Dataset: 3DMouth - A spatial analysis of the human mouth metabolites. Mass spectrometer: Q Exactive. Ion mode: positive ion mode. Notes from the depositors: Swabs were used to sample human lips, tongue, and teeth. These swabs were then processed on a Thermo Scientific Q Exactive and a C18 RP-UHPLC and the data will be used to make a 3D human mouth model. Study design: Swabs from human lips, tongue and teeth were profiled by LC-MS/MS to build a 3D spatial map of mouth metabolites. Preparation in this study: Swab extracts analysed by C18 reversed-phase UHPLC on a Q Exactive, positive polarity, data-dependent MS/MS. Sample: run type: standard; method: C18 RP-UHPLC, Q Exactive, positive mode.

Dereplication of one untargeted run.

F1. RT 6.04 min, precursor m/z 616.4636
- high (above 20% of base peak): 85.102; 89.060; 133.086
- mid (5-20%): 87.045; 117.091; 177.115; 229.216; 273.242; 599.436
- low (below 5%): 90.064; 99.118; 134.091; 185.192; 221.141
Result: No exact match. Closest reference: Polidocanol, CCCCCCCCCCCCOCCOCCOCCOCCOCCOCCOCCOCCOCCO ([M+NH4]+ 600.4681), shifted by +15.9949 (+O). (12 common, 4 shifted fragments) That gives C30H62O11 ([M+NH4]+). Reads as an extra oxygen (hydroxylated or oxidized form). Treat the relationship as a lead only.
Fragment ions: 85.102 C6H13+; 87.045 C4H7O2+; 89.060 C4H9O2+; 99.118 C7H15+; 117.091 C6H13O2+; 133.086 C6H13O3+; 177.115 C8H17O4+; 185.192 C12H25O+; 221.141 C10H21O5+; 229.216 C14H29O2+; 273.242 C16H33O3+; 599.436 C30H63O11+ (NH3 lost)

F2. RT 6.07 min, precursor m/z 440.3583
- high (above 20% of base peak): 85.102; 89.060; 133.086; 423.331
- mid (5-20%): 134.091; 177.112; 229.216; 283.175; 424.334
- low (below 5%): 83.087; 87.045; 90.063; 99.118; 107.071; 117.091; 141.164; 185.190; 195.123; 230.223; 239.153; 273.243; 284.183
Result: Likely formula C22H46O7 ([M+NH4]+, ion C22H50NO7+). (p = 1.00).
Possible structures for C22H46O7 [M+NH4]+ (probability): CCCCCCCCCCOCCOCCOCCOCCOCCOCCO: 0.45; CC(C)CCCCCCCOCCOCCOCCOCCOCCOCCO: 0.06; not listed: 0.49
Fragment ions: 85.102 C6H13+; 89.060 C4H9O2+; 133.086 C6H13O3+; 177.112 C8H17O4+; 185.190 C12H25O+; 229.216 C14H29O2+; 283.175 C12H27O7+ (C10H23N lost); 423.331 C22H47O7+ (NH3 lost)

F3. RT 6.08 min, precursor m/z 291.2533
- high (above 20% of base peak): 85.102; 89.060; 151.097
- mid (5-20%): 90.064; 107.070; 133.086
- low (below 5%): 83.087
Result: Likely formula C16H34O4 ([M+H]+, ion C16H35O4+). Likely class: Organooxygen compounds. (p = 1.00).
Possible structures for C16H34O4 [M+H]+ (probability): 2-[2-(2-decoxyethoxy)ethoxy]ethanol, CCCCCCCCCCOCCOCCOCCO: 0.30; 2-[2-[2-(8-methylnonoxy)ethoxy]ethoxy]ethanol, CC(C)CCCCCCCOCCOCCOCCO: 0.16; 2-[2-[2-(7-methylnonoxy)ethoxy]ethoxy]ethanol, CCC(C)CCCCCCOCCOCCOCCO: 0.06; 2-[2-[2-(3-methylnonoxy)ethoxy]ethoxy]ethanol, CCCCCCC(C)CCOCCOCCOCCO: 0.06; not listed: 0.42
Fragment ions: 85.102 C6H13+; 107.070 C4H11O3+ (C12H24O lost); 151.097 C6H15O4+ (C10H20 lost)

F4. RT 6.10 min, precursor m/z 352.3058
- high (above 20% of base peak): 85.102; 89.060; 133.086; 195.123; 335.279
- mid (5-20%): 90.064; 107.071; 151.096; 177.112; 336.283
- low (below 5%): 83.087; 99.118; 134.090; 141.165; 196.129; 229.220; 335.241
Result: Likely formula C18H38O5 ([M+NH4]+, ion C18H42NO5+). Likely class: Organooxygen compounds. (p = 0.99).
Possible structures for C18H38O5 [M+NH4]+ (probability): 2-[2-[2-(2-decoxyethoxy)ethoxy]ethoxy]ethanol, CCCCCCCCCCOCCOCCOCCOCCO: 0.37; 2-[2-[2-[2-(8-methylnonoxy)ethoxy]ethoxy]ethoxy]ethanol, CC(C)CCCCCCCOCCOCCOCCOCCO: 0.05; not listed: 0.58
Fragment ions: 85.102 C6H13+; 107.071 C4H11O3+; 151.096 C6H15O4+; 195.123 C8H19O5+ (C10H23N lost); 335.279 C18H39O5+ (NH3 lost)

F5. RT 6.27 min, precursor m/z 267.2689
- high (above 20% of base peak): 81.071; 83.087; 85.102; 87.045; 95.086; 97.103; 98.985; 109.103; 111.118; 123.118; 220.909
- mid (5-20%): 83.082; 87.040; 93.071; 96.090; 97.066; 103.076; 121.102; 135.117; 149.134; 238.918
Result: Composition C18H35O+; not identified further. (p = 1.00).
Possible structures for C18H36O2 [M+H-H2O]+ (probability): stearic acid, CCCCCCCCCCCCCCCCCC(=O)O: 0.10; not listed: 0.90
Fragment ions: 81.071 C6H9+ (C12H26O lost); 83.087 C6H11+ (C12H24O lost); 85.102 C6H13+ (C12H22O lost); 93.071 C7H9+ (C11H26O lost); 95.086 C7H11+ (C11H24O lost); 97.066 C6H9O+ (C12H26 lost); 97.103 C7H13+ (C11H22O lost); 109.103 C8H13+ (C10H22O lost); 111.118 C8H15+ (C10H20O lost); 121.102 C9H13+ (C9H22O lost); 123.118 C9H15+ (C9H20O lost); 135.117 C10H15+ (C8H20O lost)

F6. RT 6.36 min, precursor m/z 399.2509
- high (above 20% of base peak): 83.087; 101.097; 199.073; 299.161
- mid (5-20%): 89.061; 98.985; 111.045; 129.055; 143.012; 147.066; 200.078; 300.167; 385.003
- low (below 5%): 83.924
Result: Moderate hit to Tri(butoxyethyl)phosphate, CCCCOCCOP(=O)(OCCOCCCC)OCCOCCCC; C18H39O7P as [M+H]+. The formula is firmer than the structure.
Fragment ions: 83.087 C6H11+; 98.985 H4O4P+; 101.097 C6H13O+; 199.073 C6H16O5P+; 299.161 C12H28O6P+ (C6H12O lost)

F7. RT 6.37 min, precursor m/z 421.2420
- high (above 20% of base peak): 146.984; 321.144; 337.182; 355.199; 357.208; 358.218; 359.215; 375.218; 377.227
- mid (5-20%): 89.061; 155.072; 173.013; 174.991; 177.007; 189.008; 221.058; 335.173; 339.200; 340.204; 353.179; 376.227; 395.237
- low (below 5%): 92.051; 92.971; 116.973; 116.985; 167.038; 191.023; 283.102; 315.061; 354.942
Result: Not annotated.

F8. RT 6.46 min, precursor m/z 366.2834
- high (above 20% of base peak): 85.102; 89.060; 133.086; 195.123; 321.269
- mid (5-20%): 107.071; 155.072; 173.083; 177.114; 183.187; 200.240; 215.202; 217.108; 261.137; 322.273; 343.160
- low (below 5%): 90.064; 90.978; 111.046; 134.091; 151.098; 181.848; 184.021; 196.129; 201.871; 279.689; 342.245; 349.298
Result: Likely formula C18H36O6 ([M+NH4]+, ion C18H40NO6+). Likely class: Carboxylic acids and derivatives. (p = 0.95).
Fragment ions: 85.102 C6H13+; 89.060 C4H9O2+; 107.071 C4H11O3+; 133.086 C6H13O3+; 151.098 C6H15O4+; 155.072 C8H11O3+; 173.083 C8H13O4+ (C10H27NO2 lost); 177.114 C8H17O4+ (C10H23NO2 lost); 195.123 C8H19O5+ (C10H21NO lost); 200.240 C13H30N+ (C5H10O6 lost); 215.202 C13H27O2+ (C5H13NO4 lost); 321.269 C17H37O5+ (CH3NO lost)
